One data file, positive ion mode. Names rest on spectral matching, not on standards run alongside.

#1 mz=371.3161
55.0551 8 C4H7+
57.0707 23 C4H9+
71.0863 30 C5H11+
83.0498 10 C5H7O+
101.0602 73 C5H9O2+
102.0635 5
111.0444 88 C6H7O2+
112.0478 6
129.0548 100 C6H9O3+
130.0580 6
147.0652 14 C6H11O4+
Result: [M+H]+ of Di(2-ethylhexyl) adipate (C22H42O4); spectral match. C(CC)CC(CC)COC(=O)CCCCC(=O)OCC(CC)CCCC. (Fatty Acyls). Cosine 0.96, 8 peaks. RT = 43.9 min

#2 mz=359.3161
55.0551 10 C4H7+
57.0344 8 C3H5O+
57.0708 100 C4H9+
58.0742 5
67.0550 21 C5H7+
69.0707 21 C5H9+
71.0863 99 C5H11+
72.0897 5
75.0449 5 C3H7O2+
81.0706 40 C6H9+
83.0862 26 C6H11+
85.1019 65 C6H13+
95.0861 68 C7H11+
96.0895 5
97.1017 24 C7H13+
109.1016 30 C8H13+
111.1173 9 C8H15+
123.1172 12 C9H15+
341.3051 5
Result: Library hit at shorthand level: MG 18:0 | C21H42O4 | [M+H]+. Class: monoacylglycerol. RT = 43.7 min

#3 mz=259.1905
55.0551 11 C4H7+
57.0708 39 C4H9+
71.0863 42
83.0498 13 C5H7O+ (loss of C9H20O3)
101.0602 100 C5H9O2+ (loss of C9H18O2)
102.0634 5
111.0445 92 C6H7O2+ (loss of C8H20O2)
112.0478 7
129.0549 82 C6H9O3+ (loss of C8H18O)
130.0581 5
147.0654 10 C6H11O4+ (loss of C8H16)
149.0234 57
Result: Formula C14H26O4, ion [M+H]+. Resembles dibutyladipate (CCCCOC(=O)CCCCC(=O)OCCCC) but not peak for peak; possibly an isomer. Class: Lipids and lipid-like molecules / Fatty Acyls. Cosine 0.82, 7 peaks. RT = 43.8 min

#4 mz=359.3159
55.0552 9 C4H7+
57.0344 8 C3H5O+
57.0708 100 C4H9+
67.0550 22 C5H7+
69.0707 22 C5H9+
71.0863 97 C5H11+
72.0896 5
75.0447 5 C3H7O2+
81.0706 40 C6H9+
83.0862 27 C6H11+
85.1018 65 C6H13+
95.0861 74 C7H11+
96.0894 5
97.1017 24 C7H13+
109.1016 31 C8H13+
111.1174 9 C8H15+
123.1172 12 C9H15+
341.3050 5
Result: MG 18:0, C21H42O4, [M+H]+ (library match). Branching and the place of the chain on the backbone are not determined. Compound class: monoacylglycerol. RT = 43.5 min

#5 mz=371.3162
55.0551 7 C4H7+
57.0708 22 C4H9+
71.0864 30 C5H11+
83.0498 10 C5H7O+
101.0602 80 C5H9O2+
102.0635 4
111.0445 89 C6H7O2+
112.0478 6
129.0549 100 C6H9O3+
130.0584 7
147.0652 14 C6H11O4+
Result: [M+H]+ of Di(2-ethylhexyl) adipate (C22H42O4); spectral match. CCCCC(CC)COC(=O)CCCCC(=O)OCC(CC)CCCC A positional isomer or stereoisomer could give the same spectrum. Compound class: Fatty Acyls. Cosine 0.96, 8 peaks. RT = 43.7 min

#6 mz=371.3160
55.0551 7 C4H7+
57.0708 23 C4H9+
71.0863 30 C5H11+
83.0498 10 C5H7O+
101.0602 76 C5H9O2+
102.0634 5
111.0445 85 C6H7O2+
112.0478 6
129.0549 100 C6H9O3+
130.0583 7
147.0652 15 C6H11O4+
Result: Level 2: Di(2-ethylhexyl) adipate | C22H42O4 | [M+H]+ | CCCCC(CC)COC(=O)CCCCC(=O)OCC(CC)CCCC. Class: Fatty Acyls. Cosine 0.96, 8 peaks. RT = 43.3 min

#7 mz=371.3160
55.0551 6 C4H7+
57.0708 23 C4H9+
71.0863 31 C5H11+
83.0498 9 C5H7O+
101.0602 74 C5H9O2+
102.0634 4
111.0445 88 C6H7O2+
112.0479 7
129.0549 100 C6H9O3+
130.0581 9
147.0652 14 C6H11O4+
Result: [M+H]+, C22H42O4, CCCCC(CC)COC(=O)CCCCC(=O)OCC(CC)CCCC, Di(2-ethylhexyl) adipate [level 2]. Class: Fatty Acyls. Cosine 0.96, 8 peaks. RT = 43.5 min

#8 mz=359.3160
55.0551 8 C4H7+
57.0344 8 C3H5O+
57.0708 100 C4H9+
58.0741 5
67.0550 20 C5H7+
69.0706 22 C5H9+
71.0863 100 C5H11+
72.0897 5
81.0705 39 C6H9+
83.0862 24 C6H11+
85.1018 63 C6H13+
86.1051 4
95.0861 63 C7H11+
96.0893 5
97.1017 24 C7H13+
109.1016 31 C8H13+
111.1171 9 C8H15+
123.1172 14 C9H15+
341.3051 4
Result: MG 18:0, C21H42O4, [M+H]+ (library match). Belongs to monoacylglycerol. RT = 43.8 min

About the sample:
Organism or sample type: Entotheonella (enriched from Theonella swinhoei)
MS platform: Q Exactive
Data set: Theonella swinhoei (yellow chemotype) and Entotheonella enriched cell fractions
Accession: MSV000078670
